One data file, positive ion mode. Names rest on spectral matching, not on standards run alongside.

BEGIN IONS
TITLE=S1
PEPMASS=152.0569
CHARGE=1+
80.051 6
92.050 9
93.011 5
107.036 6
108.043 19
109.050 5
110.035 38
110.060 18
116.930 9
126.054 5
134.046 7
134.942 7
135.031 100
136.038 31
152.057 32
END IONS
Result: Composition C5H6N5O+; not identified further. Estimated probability 1.00. It comes off at 0.9 min.
Peaks: 152.057 = C5H6N5O+ precursor | 136.038 = C5H4N4O+• | 135.031 = C5H3N4O+ (loss of NH3) | 134.046 = C5H4N5+ (loss of H2O) | 110.035 = C4H4N3O+ (loss of CH2N2) | 109.050 = C4H5N4+ (loss of HNCO) | 108.043 = C4H4N4+• | 107.036 = C4H3N4+ (loss of CH3NO)

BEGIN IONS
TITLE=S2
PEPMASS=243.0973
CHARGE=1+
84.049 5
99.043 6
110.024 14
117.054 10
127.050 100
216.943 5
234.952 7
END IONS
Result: [M+H]+ of Thymidine (C10H14N2O5); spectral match. Cc1cn(C2CC(O)C(CO)O2)c(=O)[nH]c1=O. It comes off at 2.2 min.
Peaks: 127.050 = C5H7N2O2+ (piece *n1cc(C)c(=O)[nH]c1=O) | 117.054 = C5H9O3+ (piece *C1CC(O)C(CO)O1) | 110.024 = C5H4NO2+ | 99.043 = C5H7O2+

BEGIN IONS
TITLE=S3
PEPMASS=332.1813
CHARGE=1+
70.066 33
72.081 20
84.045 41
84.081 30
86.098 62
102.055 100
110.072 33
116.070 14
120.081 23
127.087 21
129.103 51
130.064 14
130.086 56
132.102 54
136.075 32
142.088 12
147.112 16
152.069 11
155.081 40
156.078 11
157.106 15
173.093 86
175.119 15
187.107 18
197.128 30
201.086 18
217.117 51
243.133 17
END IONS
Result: C14H26N3O6+; most likely C14H25N3O6 as [M+H]+. No structure assigned. Estimated probability 0.95. It comes off at 3.2 min.
Peaks: 243.133 = C11H19N2O4+ (loss of C3H7NO2) | 197.128 = C10H17N2O2+ | 173.093 = C7H13N2O3+ | 155.081 = C7H11N2O2+ | 136.075 = C8H10NO+ | 132.102 = C6H14NO2+ | 130.086 = C6H12NO2+ | 129.103 = C6H13N2O+ | 127.087 = C6H11N2O+ | 120.081 = C8H10N+ | 110.072 = C5H8N3+ | 102.055 = C4H8NO2+ | 84.081 = C5H10N+ | 84.045 = C4H6NO+ | 72.081 = C4H10N+
Possible structures for C14H25N3O6 [M+H]+ (probability): Glu-Ala-Ile, CCC(C)C(NC(=O)C(C)NC(=O)C(N)CCC(=O)O)C(=O)O 8% | Glu-Ala-Leu, CC(C)CC(NC(=O)C(C)NC(=O)C(N)CCC(=O)O)C(=O)O 3% | not listed 89%

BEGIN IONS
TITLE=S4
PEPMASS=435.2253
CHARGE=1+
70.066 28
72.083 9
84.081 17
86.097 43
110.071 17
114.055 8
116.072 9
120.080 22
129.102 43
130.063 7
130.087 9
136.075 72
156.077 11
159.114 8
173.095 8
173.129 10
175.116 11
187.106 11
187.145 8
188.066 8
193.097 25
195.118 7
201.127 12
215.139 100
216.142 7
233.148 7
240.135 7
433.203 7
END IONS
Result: C21H31N4O6+; most likely C21H30N4O6 as [M+H]+. No structure assigned. Estimated probability 0.93. It comes off at 3.5 min.
Peaks: 240.135 = C11H18N3O3+ | 215.139 = C10H19N2O3+ | 201.127 = C14H17O+ | 195.118 = C15H15+ | 193.097 = C10H13N2O2+ | 188.066 = C6H10N3O4+ | 187.145 = C9H19N2O2+ | 173.129 = C8H17N2O2+ | 159.114 = C7H15N2O2+ | 156.077 = C6H10N3O2+ | 136.075 = C8H10NO+ | 130.087 = C6H12NO2+ | 129.102 = C6H13N2O+ | 120.080 = C8H10N+ | 114.055 = C5H8NO2+ | 110.071 = C5H8N3+ | 86.097 = C5H12N+ | 84.081 = C5H10N+ | 70.066 = C4H8N+
Possible structures for C21H30N4O6 [M+H]+ (probability): CC(C)C(NC(=O)C1CCCN1C(=O)C(Cc1ccc(O)cc1)NC(=O)CN)C(=O)O (in silico) 14% | CC(C)C(NC(=O)C1CCCN1C(=O)CNC(=O)C(N)Cc1ccc(O)cc1)C(=O)O (in silico) 7% | not listed 79%

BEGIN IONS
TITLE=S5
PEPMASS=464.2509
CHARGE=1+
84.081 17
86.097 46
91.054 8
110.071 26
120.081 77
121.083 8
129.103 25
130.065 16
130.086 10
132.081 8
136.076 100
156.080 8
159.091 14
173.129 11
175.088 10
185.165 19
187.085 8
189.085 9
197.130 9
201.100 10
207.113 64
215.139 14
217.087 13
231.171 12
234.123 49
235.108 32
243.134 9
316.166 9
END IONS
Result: C22H34N5O6+; most likely C22H33N5O6 as [M+H]+. No structure assigned. Class: Polypeptides. Estimated probability 0.91. It comes off at 3.8 min.
Peaks: 316.166 = C17H22N3O3+ | 243.134 = C11H19N2O4+ | 235.108 = C12H15N2O3+ | 234.123 = C12H16N3O2+ | 231.171 = C11H23N2O3+ | 215.139 = C10H19N2O3+ | 207.113 = C11H15N2O2+ | 185.165 = C10H21N2O+ | 175.088 = C10H11N2O+ | 173.129 = C8H17N2O2+ | 159.091 = C10H11N2+ | 156.080 = C11H10N+ | 136.076 = C8H10NO+ | 132.081 = C9H10N+ | 130.086 = C6H12NO2+ | 130.065 = C9H8N+ | 129.103 = C6H13N2O+ | 120.081 = C8H10N+ | 110.071 = C5H8N3+ | 91.054 = C7H7+ | 86.097 = C5H12N+ | 84.081 = C5H10N+
Possible structures for C22H33N5O6 [M+H]+ (probability): CC(C)CC(NC(=O)C(Cc1ccccc1)NC(=O)C(N)CC(N)=O)C(=O)NC(C)C(=O)O (in silico) 11% | CCC(C)C(NC(=O)C(Cc1ccccc1)NC(=O)C(N)CC(N)=O)C(=O)NC(C)C(=O)O (in silico) 4% | not listed 85%

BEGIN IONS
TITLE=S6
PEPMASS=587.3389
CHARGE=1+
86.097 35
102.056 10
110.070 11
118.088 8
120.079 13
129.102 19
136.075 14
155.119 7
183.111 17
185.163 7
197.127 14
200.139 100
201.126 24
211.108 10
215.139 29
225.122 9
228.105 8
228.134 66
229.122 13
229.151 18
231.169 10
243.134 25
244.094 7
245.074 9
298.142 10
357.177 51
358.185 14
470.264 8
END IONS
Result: C26H47N6O9+; most likely C26H46N6O9 as [M+H]+. No structure assigned. Estimated probability 0.97. It comes off at 4.0 min.
Peaks: 357.177 = C15H25N4O6+ | 244.094 = C9H14N3O5+ | 243.134 = C11H19N2O4+ | 228.134 = C10H18N3O3+ | 215.139 = C10H19N2O3+ | 211.108 = C10H15N2O3+ | 201.126 = C12H15N3+• | 200.139 = C9H18N3O2+ | 197.127 = C8H15N5O+• | 183.111 = C7H13N5O+• | 155.119 = C8H15N2O+ | 136.075 = C6H8N4+• | 129.102 = C6H13N2O+ | 102.056 = C4H8NO2+ | 86.097 = C5H12N+

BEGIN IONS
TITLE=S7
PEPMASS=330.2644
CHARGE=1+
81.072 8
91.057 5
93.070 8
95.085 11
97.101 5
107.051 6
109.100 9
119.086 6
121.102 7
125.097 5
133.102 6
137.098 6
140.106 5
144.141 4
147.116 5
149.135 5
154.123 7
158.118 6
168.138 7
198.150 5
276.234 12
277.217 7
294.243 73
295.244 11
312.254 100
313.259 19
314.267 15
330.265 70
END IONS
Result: C18H36NO4+; most likely C18H35NO4 as [M+H]+. No structure assigned. Estimated probability 0.78. It comes off at 4.4 min.
Peaks: 330.265 = C18H36NO4+ precursor | 312.254 = C18H34NO3+ (loss of H2O) | 294.243 = C18H32NO2+ (loss of 2 H2O) | 277.217 = C18H29O2+ (loss of 2 H2O + NH3) | 276.234 = C18H30NO+ (loss of 3 H2O) | 198.150 = C11H20NO2+ | 168.138 = C10H18NO+ | 158.118 = C8H16NO2+ | 154.123 = C9H16NO+ | 133.102 = C10H13+ | 125.097 = C8H13O+ | 121.102 = C9H13+ | 119.086 = C9H11+ | 97.101 = C7H13+ | 95.085 = C7H11+ | 93.070 = C7H9+

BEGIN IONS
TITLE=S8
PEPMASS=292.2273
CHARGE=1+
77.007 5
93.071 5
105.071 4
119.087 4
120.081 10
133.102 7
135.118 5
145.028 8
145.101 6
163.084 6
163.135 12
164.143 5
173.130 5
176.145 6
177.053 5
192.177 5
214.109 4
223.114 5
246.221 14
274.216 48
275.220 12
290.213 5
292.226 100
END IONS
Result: Composition C18H30NO2+; not identified further. Estimated probability 0.98. It comes off at 4.8 min.
Peaks: 292.226 = C18H30NO2+ precursor | 274.216 = C18H28NO+ (loss of H2O) | 164.143 = C11H18N+ | 163.135 = C11H17N+• | 145.101 = C11H13+ | 135.118 = C10H15+ | 133.102 = C10H13+ | 120.081 = C8H10N+

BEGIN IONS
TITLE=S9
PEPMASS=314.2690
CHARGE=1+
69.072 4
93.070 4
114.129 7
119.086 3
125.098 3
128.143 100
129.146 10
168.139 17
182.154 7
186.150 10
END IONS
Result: Composition C18H36NO3+; not identified further. Estimated probability 0.99. It comes off at 5.2 min.
Peaks: 186.150 = C10H20NO2+ | 182.154 = C11H20NO+ | 168.139 = C10H18NO+ | 128.143 = C8H18N+

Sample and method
Sample origin: Mus musculus
MS platform: maXis
Preparation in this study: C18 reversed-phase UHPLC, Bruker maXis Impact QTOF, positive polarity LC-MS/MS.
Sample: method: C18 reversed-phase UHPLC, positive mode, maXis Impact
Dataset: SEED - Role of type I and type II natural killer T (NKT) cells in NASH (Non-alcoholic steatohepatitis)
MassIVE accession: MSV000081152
